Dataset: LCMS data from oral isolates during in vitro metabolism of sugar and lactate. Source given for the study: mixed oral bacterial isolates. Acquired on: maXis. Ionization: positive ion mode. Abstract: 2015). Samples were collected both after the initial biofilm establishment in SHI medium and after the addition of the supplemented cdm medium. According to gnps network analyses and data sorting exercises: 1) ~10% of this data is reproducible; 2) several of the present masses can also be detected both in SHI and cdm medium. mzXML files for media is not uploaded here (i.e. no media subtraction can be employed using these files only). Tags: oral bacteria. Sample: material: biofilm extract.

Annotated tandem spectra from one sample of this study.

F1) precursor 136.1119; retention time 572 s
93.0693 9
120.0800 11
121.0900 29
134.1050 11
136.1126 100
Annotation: The ion is C9H14N+. (p = 1.00).
Assigned peaks: 93.0693: C7H9+ (loss of C2H5N) | 120.0800: C8H10N+ (loss of CH4) | 136.1126: C9H14N+ (precursor)

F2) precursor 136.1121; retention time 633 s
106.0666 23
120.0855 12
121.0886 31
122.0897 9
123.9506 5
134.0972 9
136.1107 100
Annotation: The ion is C9H14N+. (p = 0.92).
Assigned peaks: 106.0666: C7H8N+ (loss of C2H6) | 136.1107: C9H14N+ (precursor)

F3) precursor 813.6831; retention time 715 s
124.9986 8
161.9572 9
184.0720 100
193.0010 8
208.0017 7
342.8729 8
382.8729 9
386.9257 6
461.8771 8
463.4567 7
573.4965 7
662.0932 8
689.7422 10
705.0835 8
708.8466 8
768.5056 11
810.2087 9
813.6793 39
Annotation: Level 3: SM 42:2;O2 | C47H93N2O6P | [M+H]+.
Assigned peaks: 161.9572: C3HNO5P+ | 184.0720: C5H15NO4P+ | 193.0010: C4H6N2O5P+ | 463.4567: C30H59N2O+ | 573.4965: C34H70O4P+ | 813.6793: C47H94N2O6P+ (precursor)

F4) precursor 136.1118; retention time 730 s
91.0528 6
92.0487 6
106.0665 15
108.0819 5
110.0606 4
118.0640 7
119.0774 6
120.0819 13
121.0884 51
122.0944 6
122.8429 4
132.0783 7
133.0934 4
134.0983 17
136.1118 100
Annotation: The ion is C9H14N+. Class: Pyridines and derivatives. (p = 1.00).
Assigned peaks: 91.0528: C7H7+ (loss of C2H7N) | 92.0487: C6H6N+ (loss of C3H8) | 106.0665: C7H8N+ (loss of C2H6) | 108.0819: C7H10N+ (loss of C2H4) | 120.0819: C8H10N+ (loss of CH4) | 136.1118: C9H14N+ (precursor)

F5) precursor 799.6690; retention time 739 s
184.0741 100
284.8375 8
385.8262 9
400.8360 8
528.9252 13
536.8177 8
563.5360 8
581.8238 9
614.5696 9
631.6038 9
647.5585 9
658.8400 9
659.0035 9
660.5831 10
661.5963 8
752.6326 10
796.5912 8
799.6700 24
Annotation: sphingomyelin; SM 41:2;O2; C46H91N2O6P; [M+H]+.
Assigned peaks: 752.6326: C45H87NO5P+ (loss of CH5NO) | 799.6700: C46H92N2O6P+ (precursor)

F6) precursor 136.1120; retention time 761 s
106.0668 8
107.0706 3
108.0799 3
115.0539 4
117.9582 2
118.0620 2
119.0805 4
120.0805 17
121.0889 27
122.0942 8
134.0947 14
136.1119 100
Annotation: The ion is C9H14N+. (p = 0.92).
Assigned peaks: 106.0668: C7H8N+ (loss of C2H6) | 108.0799: C7H10N+ (loss of C2H4) | 120.0805: C8H10N+ (loss of CH4) | 136.1119: C9H14N+ (precursor)

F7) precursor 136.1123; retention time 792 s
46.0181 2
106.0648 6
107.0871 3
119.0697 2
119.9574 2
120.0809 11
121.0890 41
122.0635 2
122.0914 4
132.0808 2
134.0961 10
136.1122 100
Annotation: The ion is C9H14N+. Class: Pyridines and derivatives. (p = 1.00).
Assigned peaks: 106.0648: C7H8N+ (loss of C2H6) | 107.0871: C8H11+ (loss of CH3N) | 120.0809: C8H10N+ (loss of CH4) | 136.1122: C9H14N+ (precursor)

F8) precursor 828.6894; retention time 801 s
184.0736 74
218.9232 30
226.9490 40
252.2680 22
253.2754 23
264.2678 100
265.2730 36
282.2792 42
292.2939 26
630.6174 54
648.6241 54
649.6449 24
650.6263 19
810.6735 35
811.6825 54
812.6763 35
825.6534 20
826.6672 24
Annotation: ether phosphatidylcholine; PC O-40:2; C48H94NO7P; [M+H]+.
Assigned peaks: 252.2680: C17H34N+ | 264.2678: C18H34N+ | 282.2792: C18H36NO+ | 630.6174: C42H80NO2+ | 650.6263: C45H80NO+ | 810.6735: C48H93NO6P+ (loss of H2O)

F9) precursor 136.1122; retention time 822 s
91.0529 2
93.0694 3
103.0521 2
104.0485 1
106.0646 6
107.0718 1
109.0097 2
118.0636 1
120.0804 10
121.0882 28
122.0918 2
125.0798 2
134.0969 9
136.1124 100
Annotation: The ion is C9H14N+. Class: Pyridines and derivatives. (p = 1.00).
Assigned peaks: 91.0529: C7H7+ (loss of C2H7N) | 93.0694: C7H9+ (loss of C2H5N) | 106.0646: C7H8N+ (loss of C2H6) | 120.0804: C8H10N+ (loss of CH4) | 136.1124: C9H14N+ (precursor)

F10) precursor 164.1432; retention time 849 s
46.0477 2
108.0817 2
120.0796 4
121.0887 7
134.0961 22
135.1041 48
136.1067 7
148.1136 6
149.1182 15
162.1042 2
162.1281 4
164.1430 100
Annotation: Likely formula C11H17N ([M+H]+, ion C11H18N+). Class: Pyridines and derivatives. (p = 0.98).
Assigned peaks: 108.0817: C7H10N+ (loss of C4H8) | 120.0796: C8H10N+ (loss of C3H8) | 134.0961: C9H12N+ (loss of C2H6) | 148.1136: C10H14N+ (loss of CH4) | 164.1430: C11H18N+ (precursor)
